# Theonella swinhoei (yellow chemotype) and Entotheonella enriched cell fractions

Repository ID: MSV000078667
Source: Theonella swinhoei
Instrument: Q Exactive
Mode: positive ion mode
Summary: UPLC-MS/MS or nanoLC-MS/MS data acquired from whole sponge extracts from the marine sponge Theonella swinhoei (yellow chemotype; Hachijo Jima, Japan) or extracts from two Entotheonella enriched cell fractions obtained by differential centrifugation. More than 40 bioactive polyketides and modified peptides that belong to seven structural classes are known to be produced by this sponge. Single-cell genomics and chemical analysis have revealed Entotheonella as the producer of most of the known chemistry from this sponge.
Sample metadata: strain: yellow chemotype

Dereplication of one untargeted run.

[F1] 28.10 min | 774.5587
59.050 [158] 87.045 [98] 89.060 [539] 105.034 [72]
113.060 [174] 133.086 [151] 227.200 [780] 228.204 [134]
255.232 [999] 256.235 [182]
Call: Main product ions: 255.232 C16H31O2+, 227.200 C14H27O2+, 113.060 C6H9O2+, 89.060 C4H9O2+, 87.045 C4H7O2+, 59.050 C3H7O+. Likely formula C38H76O14 ([M+NH4]+, ion C38H80NO14+). Estimated probability 0.93.
Chance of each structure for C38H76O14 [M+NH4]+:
  CCCCCCCCCCCCCC(=O)OCCOCCOCCOCCOCCOCCOCCOCCOCCOCCOCCOCCO (0.46)
  none of these (0.54)

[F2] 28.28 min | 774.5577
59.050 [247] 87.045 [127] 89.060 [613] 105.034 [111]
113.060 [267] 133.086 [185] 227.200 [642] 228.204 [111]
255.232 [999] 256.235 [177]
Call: Main product ions: 255.232 C16H31O2+, 227.200 C14H27O2+. Likely formula C38H76O14 ([M+NH4]+, ion C38H80NO14+). Estimated probability 0.94.
Chance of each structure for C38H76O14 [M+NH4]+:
  CCCCCCCCCCCCCC(=O)OCCOCCOCCOCCOCCOCCOCCOCCOCCOCCOCCOCCO (0.46)
  none of these (0.54)

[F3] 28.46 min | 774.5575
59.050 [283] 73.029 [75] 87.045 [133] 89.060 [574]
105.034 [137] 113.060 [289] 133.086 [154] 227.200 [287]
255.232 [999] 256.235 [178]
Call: Fragments: 255.232 C16H31O2+, 227.200 C14H27O2+, 113.060 C6H9O2+, 89.060 C4H9O2+. Likely formula C38H76O14 ([M+NH4]+, ion C38H80NO14+). Estimated probability 0.94.
Chance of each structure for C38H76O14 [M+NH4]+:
  CCCCCCCCCCCCCC(=O)OCCOCCOCCOCCOCCOCCOCCOCCOCCOCCOCCOCCO (0.46)
  none of these (0.54)

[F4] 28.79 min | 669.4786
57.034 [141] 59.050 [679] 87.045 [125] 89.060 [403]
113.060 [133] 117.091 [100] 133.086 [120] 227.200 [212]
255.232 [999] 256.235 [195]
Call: Ion formula C34H69O12+; adduct and structure open. Another ion of the same compound would help confirm this. Estimated probability 0.94.

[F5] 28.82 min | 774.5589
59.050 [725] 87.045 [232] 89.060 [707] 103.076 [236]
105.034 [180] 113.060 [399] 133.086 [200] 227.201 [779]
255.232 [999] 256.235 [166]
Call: Assigned ions: 255.232 C16H31O2+, 227.201 C14H27O2+, 89.060 C4H9O2+, 59.050 C3H7O+. Likely formula C38H76O14 ([M+NH4]+, ion C38H80NO14+). Estimated probability 0.94.
Chance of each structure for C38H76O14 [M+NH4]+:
  CCCCCCCCCCCCCC(=O)OCCOCCOCCOCCOCCOCCOCCOCCOCCOCCOCCOCCO (0.46)
  none of these (0.54)

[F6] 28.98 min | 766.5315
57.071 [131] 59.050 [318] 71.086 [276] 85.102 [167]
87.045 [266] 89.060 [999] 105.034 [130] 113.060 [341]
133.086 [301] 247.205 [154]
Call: Fragment formulas: 113.060 C6H9O2+, 89.060 C4H9O2+, 71.086 C5H11+, 59.050 C3H7O+. Likely formula C39H72O13 ([M+NH4]+, ion C39H76NO13+). Estimated probability 0.94.
Chance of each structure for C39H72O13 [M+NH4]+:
  CCCCCCCCCc1ccc(OCCOCCOCCOCCOCCOCCOCCOCCOCCOCCOCCOCCO)cc1 (0.50)
  CCCCCCCCc1ccc(OCCOCCOCCOCCOCCOCCOCCOCCOCCOCCOCCOCCOC)cc1 (0.04)
  CCCCCCCCCc1ccccc1OCCOCCOCCOCCOCCOCCOCCOCCOCCOCCOCCOCCO (in silico) (0.03)
  none of these (0.43)

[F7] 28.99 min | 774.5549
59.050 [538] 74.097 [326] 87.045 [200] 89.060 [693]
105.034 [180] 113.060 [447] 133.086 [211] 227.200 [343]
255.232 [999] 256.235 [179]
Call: Peaks explained: 255.232 C16H31O2+, 89.060 C4H9O2+, 59.050 C3H7O+. Ion formula C38H80NO14+; adduct and structure open. Estimated probability 0.94.

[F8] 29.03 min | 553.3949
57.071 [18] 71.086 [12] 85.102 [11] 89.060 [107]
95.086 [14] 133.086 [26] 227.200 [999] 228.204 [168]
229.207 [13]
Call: Fragment formulas: 227.200 C14H27O2+, 89.060 C4H9O2+. Ion formula C28H57O10+; adduct and structure open. Estimated probability 0.99.

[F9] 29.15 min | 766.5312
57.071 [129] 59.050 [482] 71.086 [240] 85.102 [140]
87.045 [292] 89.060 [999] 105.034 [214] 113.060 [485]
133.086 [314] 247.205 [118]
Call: Fragment formulas: 113.060 C6H9O2+, 89.060 C4H9O2+. Likely formula C39H72O13 ([M+NH4]+, ion C39H76NO13+). Estimated probability 0.93.
Chance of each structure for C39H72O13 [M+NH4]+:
  CCCCCCCCCc1ccc(OCCOCCOCCOCCOCCOCCOCCOCCOCCOCCOCCOCCO)cc1 (0.50)
  CCCCCCCCc1ccc(OCCOCCOCCOCCOCCOCCOCCOCCOCCOCCOCCOCCOC)cc1 (0.04)
  CCCCCCCCCc1ccccc1OCCOCCOCCOCCOCCOCCOCCOCCOCCOCCOCCOCCO (in silico) (0.03)
  none of these (0.43)

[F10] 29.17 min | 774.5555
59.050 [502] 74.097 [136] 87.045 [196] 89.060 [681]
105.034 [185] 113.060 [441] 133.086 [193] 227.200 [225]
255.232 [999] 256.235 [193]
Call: Main product ions: 255.232 C16H31O2+, 227.200 C14H27O2+, 113.060 C6H9O2+, 89.060 C4H9O2+, 87.045 C4H7O2+, 59.050 C3H7O+. Likely formula C38H76O14 ([M+NH4]+, ion C38H80NO14+). Estimated probability 0.94.
Chance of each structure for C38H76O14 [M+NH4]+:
  CCCCCCCCCCCCCC(=O)OCCOCCOCCOCCOCCOCCOCCOCCOCCOCCOCCOCCO (0.46)
  none of these (0.54)

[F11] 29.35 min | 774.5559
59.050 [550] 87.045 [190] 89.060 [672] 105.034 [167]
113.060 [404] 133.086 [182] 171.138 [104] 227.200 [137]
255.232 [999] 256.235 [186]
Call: Fragments: 255.232 C16H31O2+, 113.060 C6H9O2+, 105.034 C7H5O+, 89.060 C4H9O2+, 87.045 C4H7O2+, 59.050 C3H7O+. Likely formula C38H76O14 ([M+NH4]+, ion C38H80NO14+). Estimated probability 0.94.
Chance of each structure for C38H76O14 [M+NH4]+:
  CCCCCCCCCCCCCC(=O)OCCOCCOCCOCCOCCOCCOCCOCCOCCOCCOCCOCCO (0.46)
  none of these (0.54)

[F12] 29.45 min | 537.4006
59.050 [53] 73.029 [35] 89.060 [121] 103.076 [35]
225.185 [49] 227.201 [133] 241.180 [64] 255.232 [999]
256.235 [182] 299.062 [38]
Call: Ion formula C28H57O9+; adduct and structure open. Another ion of the same compound would help confirm this. Estimated probability 0.97.

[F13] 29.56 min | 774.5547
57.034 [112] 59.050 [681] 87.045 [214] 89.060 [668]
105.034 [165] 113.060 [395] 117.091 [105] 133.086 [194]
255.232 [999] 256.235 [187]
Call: Fragments: 255.232 C16H31O2+, 89.060 C4H9O2+, 59.050 C3H7O+. Likely formula C38H76O14 ([M+NH4]+, ion C38H80NO14+). Estimated probability 0.94.
Chance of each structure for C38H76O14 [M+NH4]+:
  CCCCCCCCCCCCCC(=O)OCCOCCOCCOCCOCCOCCOCCOCCOCCOCCOCCOCCO (0.46)
  none of these (0.54)

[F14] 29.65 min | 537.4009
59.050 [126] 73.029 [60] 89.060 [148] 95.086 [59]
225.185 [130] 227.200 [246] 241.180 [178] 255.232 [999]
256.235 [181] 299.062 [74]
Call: Ion formula C28H57O9+; adduct and structure open. Another ion of the same compound would help confirm this. Estimated probability 0.96.

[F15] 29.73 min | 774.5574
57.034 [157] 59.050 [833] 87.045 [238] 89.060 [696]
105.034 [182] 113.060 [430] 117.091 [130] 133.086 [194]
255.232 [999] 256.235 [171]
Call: Fragment formulas: 255.232 C16H31O2+, 113.060 C6H9O2+, 105.034 C7H5O+, 89.060 C4H9O2+, 87.045 C4H7O2+, 59.050 C3H7O+. Likely formula C38H76O14 ([M+NH4]+, ion C38H80NO14+). Estimated probability 0.94.
Chance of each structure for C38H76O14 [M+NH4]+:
  CCCCCCCCCCCCCC(=O)OCCOCCOCCOCCOCCOCCOCCOCCOCCOCCOCCOCCO (0.46)
  none of these (0.54)

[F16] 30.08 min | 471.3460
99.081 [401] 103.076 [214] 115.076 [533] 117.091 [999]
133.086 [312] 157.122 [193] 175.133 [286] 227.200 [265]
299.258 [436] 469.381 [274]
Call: Assigned ions: 299.258 C18H35O3+, 227.200 C14H27O2+, 175.133 C9H19O3+, 117.091 C6H13O2+, 115.076 C6H11O2+, 99.081 C6H11O+. Ion formula C30H47O4+; adduct and structure open. Estimated probability 0.99.

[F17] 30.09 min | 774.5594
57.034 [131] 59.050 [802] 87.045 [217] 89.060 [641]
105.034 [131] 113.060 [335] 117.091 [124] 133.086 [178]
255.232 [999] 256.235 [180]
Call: Main product ions: 255.232 C16H31O2+, 89.060 C4H9O2+, 59.050 C3H7O+. Likely formula C38H76O14 ([M+NH4]+, ion C38H80NO14+). Estimated probability 0.94.
Chance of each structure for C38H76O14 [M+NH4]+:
  CCCCCCCCCCCCCC(=O)OCCOCCOCCOCCOCCOCCOCCOCCOCCOCCOCCOCCO (0.46)
  none of these (0.54)

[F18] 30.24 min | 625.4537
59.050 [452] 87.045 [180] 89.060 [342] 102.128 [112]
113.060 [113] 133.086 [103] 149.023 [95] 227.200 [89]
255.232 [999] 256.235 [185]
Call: Ion formula C32H65O11+; adduct and structure open. Another ion of the same compound would help confirm this. Estimated probability 0.97.

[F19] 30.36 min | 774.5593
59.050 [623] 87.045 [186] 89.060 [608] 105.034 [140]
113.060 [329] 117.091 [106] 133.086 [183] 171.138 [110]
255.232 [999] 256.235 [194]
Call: Fragments: 255.232 C16H31O2+, 59.050 C3H7O+. Likely formula C38H76O14 ([M+NH4]+, ion C38H80NO14+). Estimated probability 0.94.
Chance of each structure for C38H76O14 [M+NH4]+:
  CCCCCCCCCCCCCC(=O)OCCOCCOCCOCCOCCOCCOCCOCCOCCOCCOCCOCCO (0.46)
  none of these (0.54)

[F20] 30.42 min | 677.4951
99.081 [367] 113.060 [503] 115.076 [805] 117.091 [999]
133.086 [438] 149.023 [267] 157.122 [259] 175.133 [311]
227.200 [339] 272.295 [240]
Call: Not annotated.

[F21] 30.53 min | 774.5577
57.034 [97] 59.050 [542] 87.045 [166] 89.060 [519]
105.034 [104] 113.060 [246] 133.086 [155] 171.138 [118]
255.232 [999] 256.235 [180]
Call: Fragments: 255.232 C16H31O2+, 89.060 C4H9O2+, 59.050 C3H7O+. Likely formula C38H76O14 ([M+NH4]+, ion C38H80NO14+). Estimated probability 0.94.
Chance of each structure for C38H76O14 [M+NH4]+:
  CCCCCCCCCCCCCC(=O)OCCOCCOCCOCCOCCOCCOCCOCCOCCOCCOCCOCCO (0.46)
  none of these (0.54)

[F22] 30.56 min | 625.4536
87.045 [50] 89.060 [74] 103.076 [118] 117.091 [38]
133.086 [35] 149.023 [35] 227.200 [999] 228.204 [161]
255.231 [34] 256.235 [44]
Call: Ion formula C32H65O11+; adduct and structure open. Another ion of the same compound would help confirm this. Estimated probability 0.96.

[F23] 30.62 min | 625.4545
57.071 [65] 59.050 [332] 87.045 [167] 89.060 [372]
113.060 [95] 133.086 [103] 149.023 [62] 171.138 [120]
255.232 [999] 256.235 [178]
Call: Ion formula C32H65O11+; adduct and structure open. Another ion of the same compound would help confirm this. Estimated probability 0.96.

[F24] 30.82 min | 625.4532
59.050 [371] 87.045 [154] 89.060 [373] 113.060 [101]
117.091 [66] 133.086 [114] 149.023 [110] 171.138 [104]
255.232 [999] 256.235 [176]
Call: Ion formula C32H65O11+; adduct and structure open. Another ion of the same compound would help confirm this. Estimated probability 0.96.

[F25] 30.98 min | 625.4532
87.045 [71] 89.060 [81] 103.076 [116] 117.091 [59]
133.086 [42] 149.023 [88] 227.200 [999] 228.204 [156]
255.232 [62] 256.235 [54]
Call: Ion formula C32H65O11+; adduct and structure open. Another ion of the same compound would help confirm this. Estimated probability 0.97.

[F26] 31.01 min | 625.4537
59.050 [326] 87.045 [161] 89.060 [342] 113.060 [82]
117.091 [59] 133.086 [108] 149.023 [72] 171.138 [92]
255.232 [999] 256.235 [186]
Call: Ion formula C32H65O11+; adduct and structure open. Another ion of the same compound would help confirm this. Estimated probability 0.96.

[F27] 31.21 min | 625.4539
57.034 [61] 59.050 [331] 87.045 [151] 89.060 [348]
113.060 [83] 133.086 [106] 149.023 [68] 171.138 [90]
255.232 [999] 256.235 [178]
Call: Ion formula C32H65O11+; adduct and structure open. Another ion of the same compound would help confirm this. Estimated probability 0.95.

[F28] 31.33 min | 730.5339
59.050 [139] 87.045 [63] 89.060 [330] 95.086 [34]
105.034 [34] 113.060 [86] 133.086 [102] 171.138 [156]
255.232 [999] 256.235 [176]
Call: Main product ions: 255.232 C16H31O2+, 89.060 C4H9O2+. Likely formula C36H72O13 ([M+NH4]+, ion C36H76NO13+). Likely class: Fatty Acyls. Estimated probability 0.95.
Chance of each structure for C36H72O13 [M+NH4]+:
  CCCCCCCCCCCCCC(=O)OCCOCCOCCOCCOCCOCCOCCOCCOCCOCCOCCO (0.58)
  none of these (0.42)

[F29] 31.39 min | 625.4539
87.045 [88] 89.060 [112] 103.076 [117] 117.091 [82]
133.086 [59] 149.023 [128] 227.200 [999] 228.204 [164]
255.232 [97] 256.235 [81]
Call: Ion formula C32H65O11+; adduct and structure open. Another ion of the same compound would help confirm this. Estimated probability 0.97.

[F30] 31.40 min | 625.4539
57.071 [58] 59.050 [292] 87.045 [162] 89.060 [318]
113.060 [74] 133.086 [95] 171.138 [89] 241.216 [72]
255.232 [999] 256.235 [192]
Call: Ion formula C32H65O11+; adduct and structure open. Another ion of the same compound would help confirm this. Estimated probability 0.97.

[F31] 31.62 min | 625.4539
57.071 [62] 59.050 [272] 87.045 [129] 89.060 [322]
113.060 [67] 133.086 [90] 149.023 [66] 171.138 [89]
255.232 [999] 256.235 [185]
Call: Ion formula C32H65O11+; adduct and structure open. Another ion of the same compound would help confirm this. Estimated probability 0.93.

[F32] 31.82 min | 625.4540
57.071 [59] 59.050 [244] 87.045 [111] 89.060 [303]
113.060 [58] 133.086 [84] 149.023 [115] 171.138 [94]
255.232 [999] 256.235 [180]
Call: Ion formula C32H65O11+; adduct and structure open. Another ion of the same compound would help confirm this. Estimated probability 0.95.

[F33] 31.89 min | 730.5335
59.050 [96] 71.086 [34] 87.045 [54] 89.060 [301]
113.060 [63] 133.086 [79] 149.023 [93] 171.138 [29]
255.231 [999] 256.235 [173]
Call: Main product ions: 255.231 C16H31O2+, 89.060 C4H9O2+. Likely formula C36H72O13 ([M+NH4]+, ion C36H76NO13+). Likely class: Fatty Acyls. Estimated probability 0.96.
Chance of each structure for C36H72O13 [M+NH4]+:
  CCCCCCCCCCCCCC(=O)OCCOCCOCCOCCOCCOCCOCCOCCOCCOCCOCCO (0.59)
  none of these (0.41)

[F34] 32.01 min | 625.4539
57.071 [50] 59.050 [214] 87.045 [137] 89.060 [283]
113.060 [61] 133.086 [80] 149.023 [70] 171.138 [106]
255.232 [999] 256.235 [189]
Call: Ion formula C32H65O11+; adduct and structure open. Another ion of the same compound would help confirm this. Estimated probability 0.93.

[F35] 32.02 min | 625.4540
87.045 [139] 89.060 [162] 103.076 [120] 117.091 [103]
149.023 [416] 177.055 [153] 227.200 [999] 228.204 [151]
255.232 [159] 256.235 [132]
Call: Ion formula C32H65O11+; adduct and structure open. Another ion of the same compound would help confirm this. Estimated probability 0.93.

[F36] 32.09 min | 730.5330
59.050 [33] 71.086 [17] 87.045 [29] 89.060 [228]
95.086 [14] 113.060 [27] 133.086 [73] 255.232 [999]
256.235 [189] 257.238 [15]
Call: Likely formula C36H72O13 ([M+NH4]+, ion C36H76NO13+). Likely class: Fatty Acyls. Estimated probability 0.99.
Chance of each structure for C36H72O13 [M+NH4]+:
  CCCCCCCCCCCCCC(=O)OCCOCCOCCOCCOCCOCCOCCOCCOCCOCCOCCO (0.60)
  none of these (0.40)

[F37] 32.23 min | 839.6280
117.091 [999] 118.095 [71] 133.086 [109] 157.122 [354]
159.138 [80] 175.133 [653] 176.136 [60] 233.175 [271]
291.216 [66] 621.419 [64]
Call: No confident match or formula.

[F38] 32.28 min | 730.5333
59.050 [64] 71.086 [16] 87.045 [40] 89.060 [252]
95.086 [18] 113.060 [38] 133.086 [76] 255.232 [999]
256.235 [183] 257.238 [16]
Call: Main product ions: 255.232 C16H31O2+, 89.060 C4H9O2+, 59.050 C3H7O+. Likely formula C36H72O13 ([M+NH4]+, ion C36H76NO13+). Likely class: Fatty Acyls. Estimated probability 0.98.
Chance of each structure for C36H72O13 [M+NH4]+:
  CCCCCCCCCCCCCC(=O)OCCOCCOCCOCCOCCOCCOCCOCCOCCOCCOCCO (0.60)
  none of these (0.40)
